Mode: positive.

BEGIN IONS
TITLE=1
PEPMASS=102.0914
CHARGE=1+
56.0498 1 C3H6N+ (loss of C2H6O)
57.0702 4 C4H9+ (loss of CH3NO)
58.0654 19 C3H8N+ (loss of C2H4O)
60.0446 1 C2H6NO+ (loss of C3H6)
72.0809 1 C4H10N+ (loss of CH2O)
74.0237 1
74.0602 6 C3H8NO+ (loss of C2H4)
74.0966 6 C4H12N+ (loss of CO)
84.0446 1
84.0809 1 C5H10N+ (loss of H2O)
85.0285 1
85.0650 1
102.0916 100 C5H12NO+ (precursor)
END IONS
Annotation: The ion is C5H12NO+. Estimated probability 1.00. It comes off at 12.1 min.

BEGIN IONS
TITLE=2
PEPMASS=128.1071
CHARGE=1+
55.0546 1 C4H7+ (loss of C3H7NO)
58.0291 1 C2H4NO+ (loss of C5H10)
69.0336 2 C4H5O+ (loss of C3H9N)
69.0700 1 C5H9+ (loss of C2H5NO)
71.0492 1 C4H7O+ (loss of C3H7N)
72.0446 2 C3H6NO+ (loss of C4H8)
72.0809 1 C4H10N+ (loss of C3H4O)
82.0652 2 C5H8N+ (loss of C2H6O)
82.0734 1
83.0857 4 C6H11+ (loss of CH3NO)
84.0809 2 C5H10N+ (loss of C2H4O)
86.0602 3 C4H8NO+ (loss of C3H6)
86.0966 11 C5H12N+ (loss of C2H2O)
100.0758 3 C5H10NO+ (loss of C2H4)
110.0601 1
110.0967 1 C7H12N+ (loss of H2O)
111.0441 1
128.1071 100 C7H14NO+ (precursor)
END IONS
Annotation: The ion is C7H14NO+. Estimated probability 1.00. It comes off at 12.1 min.

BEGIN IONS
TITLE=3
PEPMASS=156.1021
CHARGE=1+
55.0545 1 C4H7+
57.0337 1 C3H5O+ (loss of C5H9NO)
58.0654 19 C3H8N+ (loss of C5H6O2)
69.0700 9 C5H9+ (loss of C3H5NO2)
71.0492 1 C4H7O+ (loss of C4H7NO)
72.0445 2 C3H6NO+ (loss of C5H8O)
83.0493 2 C5H7O+ (loss of C3H7NO)
83.0856 1 C6H11+ (loss of C2H3NO2)
86.0965 1 C5H12N+ (loss of C3H2O2)
92.0495 2 C6H6N+ (loss of C2H8O2)
93.0699 1 C7H9+ (loss of CH5NO2)
95.0857 7 C7H11+ (loss of CH3NO2)
96.0446 1 C5H6NO+ (loss of C3H8O)
96.0810 1 C6H10N+ (loss of C2H4O2)
97.0650 7 C6H9O+ (loss of C2H5NO)
98.0966 2 C6H12N+ (loss of C2H2O2)
100.0395 1 C4H6NO2+ (loss of C4H8)
108.0446 3 C6H6NO+ (loss of C2H8O)
110.0603 4 C6H8NO+ (loss of C2H6O)
110.0716 1
110.0966 4 C7H12N+ (loss of CH2O2)
111.0806 3 C7H11O+ (loss of CH3NO)
124.0759 3 C7H10NO+ (loss of CH4O)
126.0915 5 C7H12NO+ (loss of CH2O)
128.1072 5 C7H14NO+ (loss of CO)
138.0916 10 C8H12NO+ (loss of H2O)
139.0755 6 C8H11O2+ (loss of NH3)
156.1022 100 C8H14NO2+ (precursor)
END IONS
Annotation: The ion is C8H14NO2+. Estimated probability 0.99. It comes off at 12.1 min.

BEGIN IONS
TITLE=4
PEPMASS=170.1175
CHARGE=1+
58.0653 1
67.0543 1 C5H7+
69.0700 2 C5H9+
83.0492 1
84.0809 1 C5H10N+ (loss of C4H6O2)
85.0650 8 C5H9O+ (loss of C4H7NO)
92.0498 1
93.0701 1
95.0857 10 C7H11+ (loss of C2H5NO2)
96.0445 2 C5H6NO+ (loss of C4H10O)
96.0809 1 C6H10N+ (loss of C3H6O2)
97.0649 4 C6H9O+ (loss of C3H7NO)
100.1123 2 C6H14N+ (loss of C3H2O2)
110.0602 14 C6H8NO+ (loss of C3H8O)
110.0965 6 C7H12N+ (loss of C2H4O2)
112.0757 2 C6H10NO+ (loss of C3H6O)
113.0962 3 C7H13O+ (loss of C2H3NO)
124.0758 2 C7H10NO+ (loss of C2H6O)
124.1124 2 C8H14N+ (loss of CH2O2)
127.1119 5 C8H15O+ (loss of HNCO)
130.0288 3
138.0915 27 C8H12NO+ (loss of CH4O)
140.1071 12 C8H14NO+ (loss of CH2O)
142.1229 3 C8H16NO+ (loss of CO)
150.0351 4
152.0710 2
152.1071 8 C9H14NO+ (loss of H2O)
170.1177 100 C9H16NO2+ (precursor)
END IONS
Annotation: The ion is C9H16NO2+. Estimated probability 1.00. It comes off at 12.1 min.

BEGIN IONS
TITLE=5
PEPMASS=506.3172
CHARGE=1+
57.0337 3
87.0442 9 C4H7O2+
89.0598 85 C4H9O2+
101.0599 12
107.0704 2
131.0705 2 C6H11O3+
133.0861 100 C6H13O3+
145.0861 14
177.1124 9 C8H17O4+
189.1121 3
END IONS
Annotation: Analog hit: undecaethylene glycol | OCCOCCOCCOCCOCCOCCOCCOCCOCCOCCOCCO | [M+NH4]+ | delta -14.0157 | -CH2. Ion C21H48NO12+, neutral C21H44O12. Likely change: one CH2 fewer (demethylated form or lower homolog). Treat the relationship as a lead only. It comes off at 12.1 min.

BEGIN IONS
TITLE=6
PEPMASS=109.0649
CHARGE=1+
53.0389 3 C4H5+ (loss of C3H4O)
55.0545 3 C4H7+ (loss of C3H2O)
65.0387 2 C5H5+ (loss of C2H4O)
67.0544 45 C5H7+ (loss of C2H2O)
69.0700 1
79.0543 10 C6H7+ (loss of CH2O)
81.0336 3 C5H5O+ (loss of C2H4)
81.0700 33 C6H9+ (loss of CO)
91.0544 8 C7H7+ (loss of H2O)
94.0415 14 C6H6O+•
95.0494 3 C6H7O+ (loss of CH2)
107.0493 5
107.0860 2
109.0650 100 C7H9O+ (precursor)
END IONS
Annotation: The ion is C7H9O+. Estimated probability 1.00. It comes off at 12.2 min.

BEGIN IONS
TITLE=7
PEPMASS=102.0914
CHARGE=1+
56.0499 1 C3H6N+ (loss of C2H6O)
57.0702 4 C4H9+ (loss of CH3NO)
58.0654 19 C3H8N+ (loss of C2H4O)
60.0446 1 C2H6NO+ (loss of C3H6)
72.0810 1 C4H10N+ (loss of CH2O)
74.0238 1
74.0602 5 C3H8NO+ (loss of C2H4)
74.0965 6 C4H12N+ (loss of CO)
84.0446 1
84.0810 2 C5H10N+ (loss of H2O)
85.0285 1
85.0649 1
102.0915 100 C5H12NO+ (precursor)
END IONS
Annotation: The ion is C5H12NO+. Estimated probability 1.00. It comes off at 12.3 min.

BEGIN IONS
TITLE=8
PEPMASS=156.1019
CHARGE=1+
55.0544 1
58.0654 18 C3H8N+ (loss of C5H6O2)
61.0110 1
67.0544 6 C5H7+ (loss of C3H7NO2)
69.0700 8 C5H9+ (loss of C3H5NO2)
82.0652 1
83.0493 2
83.0857 1
93.0700 3 C7H9+ (loss of CH5NO2)
95.0857 14 C7H11+ (loss of CH3NO2)
96.0445 2 C5H6NO+ (loss of C3H8O)
96.0810 1
97.0650 6 C6H9O+ (loss of C2H5NO)
98.0966 2
110.0602 3 C6H8NO+ (loss of C2H6O)
110.0715 1
110.0967 4 C7H12N+ (loss of CH2O2)
111.0806 6 C7H11O+ (loss of CH3NO)
124.0760 2 C7H10NO+ (loss of CH4O)
126.0915 5 C7H12NO+ (loss of CH2O)
128.1072 3 C7H14NO+ (loss of CO)
138.0916 9 C8H12NO+ (loss of H2O)
139.0756 43 C8H11O2+ (loss of NH3)
156.1022 100 C8H14NO2+ (precursor)
END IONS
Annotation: The ion is C8H14NO2+. Estimated probability 0.99. It comes off at 12.3 min.

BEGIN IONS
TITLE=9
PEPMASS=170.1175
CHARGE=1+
55.0545 1
67.0544 1
69.0700 2 C5H9+
71.0493 1
85.0650 4 C5H9O+ (loss of C4H7NO)
92.0497 1
93.0577 1
93.0701 1
95.0857 7 C7H11+ (loss of C2H5NO2)
96.0443 1
96.0810 3 C6H10N+ (loss of C3H6O2)
97.0649 2 C6H9O+ (loss of C3H7NO)
109.1013 2 C8H13+ (loss of CH3NO2)
110.0602 9 C6H8NO+ (loss of C3H8O)
110.0966 5 C7H12N+ (loss of C2H4O2)
112.0758 1
113.0962 2 C7H13O+ (loss of C2H3NO)
124.0760 2 C7H10NO+ (loss of C2H6O)
124.1123 1
125.0963 1
127.1120 4 C8H15O+ (loss of HNCO)
138.0915 34 C8H12NO+ (loss of CH4O)
140.1072 9 C8H14NO+ (loss of CH2O)
142.1230 2 C8H16NO+ (loss of CO)
152.0710 1
152.1072 16 C9H14NO+ (loss of H2O)
153.0913 1
170.1177 100 C9H16NO2+ (precursor)
END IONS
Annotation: The ion is C9H16NO2+. Estimated probability 1.00. It comes off at 12.3 min.

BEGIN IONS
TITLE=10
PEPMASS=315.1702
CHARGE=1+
70.0652 4 C4H8N+
87.0443 5 C4H7O2+
98.0603 24 C5H8NO+
105.0705 2
116.0708 100 C5H10NO2+
156.1388 2
188.0712 4
200.1073 15 C13H14NO+
212.1078 4
214.1237 2
251.1433 2
255.1015 2
255.1388 3
257.1288 23 C15H17N2O2+ (loss of C3H6O)
269.1167 2
269.1527 5
297.1238 4
297.1611 29 C18H21N2O2+ (loss of H2O)
END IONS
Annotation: Likely formula C18H22N2O3 ([M+H]+, ion C18H23N2O3+). Estimated probability 0.83. It comes off at 12.4 min.

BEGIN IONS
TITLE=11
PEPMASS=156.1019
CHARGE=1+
58.0654 29 C3H8N+ (loss of C5H6O2)
67.0544 3 C5H7+ (loss of C3H7NO2)
69.0700 9 C5H9+ (loss of C3H5NO2)
72.0444 1
83.0492 2 C5H7O+ (loss of C3H7NO)
83.0857 1 C6H11+ (loss of C2H3NO2)
86.0966 1 C5H12N+ (loss of C3H2O2)
93.0700 2 C7H9+ (loss of CH5NO2)
95.0858 9 C7H11+ (loss of CH3NO2)
96.0446 2 C5H6NO+ (loss of C3H8O)
96.0527 1
96.0810 2 C6H10N+ (loss of C2H4O2)
97.0650 7 C6H9O+ (loss of C2H5NO)
98.0967 2 C6H12N+ (loss of C2H2O2)
110.0603 4 C6H8NO+ (loss of C2H6O)
110.0716 1
110.0965 4 C7H12N+ (loss of CH2O2)
111.0806 4 C7H11O+ (loss of CH3NO)
124.0760 4 C7H10NO+ (loss of CH4O)
126.0916 5 C7H12NO+ (loss of CH2O)
128.0707 1
128.1072 4 C7H14NO+ (loss of CO)
129.0703 1
138.0916 10 C8H12NO+ (loss of H2O)
139.0756 21 C8H11O2+ (loss of NH3)
141.0700 1
142.0501 1
156.1022 100 C8H14NO2+ (precursor)
END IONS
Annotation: The ion is C8H14NO2+. Estimated probability 0.99. It comes off at 12.5 min.

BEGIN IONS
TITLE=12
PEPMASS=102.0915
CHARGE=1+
56.0498 1 C3H6N+ (loss of C2H6O)
57.0337 1 C3H5O+ (loss of C2H7N)
57.0702 4 C4H9+ (loss of CH3NO)
58.0654 17 C3H8N+ (loss of C2H4O)
60.0446 1
72.0809 1 C4H10N+ (loss of CH2O)
74.0238 1
74.0602 4 C3H8NO+ (loss of C2H4)
74.0965 6 C4H12N+ (loss of CO)
84.0446 1
84.0809 1 C5H10N+ (loss of H2O)
85.0286 1
85.0649 1 C5H9O+ (loss of NH3)
102.0916 100 C5H12NO+ (precursor)
END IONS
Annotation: The ion is C5H12NO+. Estimated probability 1.00. It comes off at 12.5 min.

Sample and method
Acquired on: Q Exactive HF
Study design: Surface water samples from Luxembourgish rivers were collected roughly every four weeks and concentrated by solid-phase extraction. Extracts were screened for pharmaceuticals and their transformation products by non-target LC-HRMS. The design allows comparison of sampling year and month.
Setting: river, Luxembourg monitoring
Method: LC-HRMS Q Exactive HF, positive mode
Material: river surface water
Extract: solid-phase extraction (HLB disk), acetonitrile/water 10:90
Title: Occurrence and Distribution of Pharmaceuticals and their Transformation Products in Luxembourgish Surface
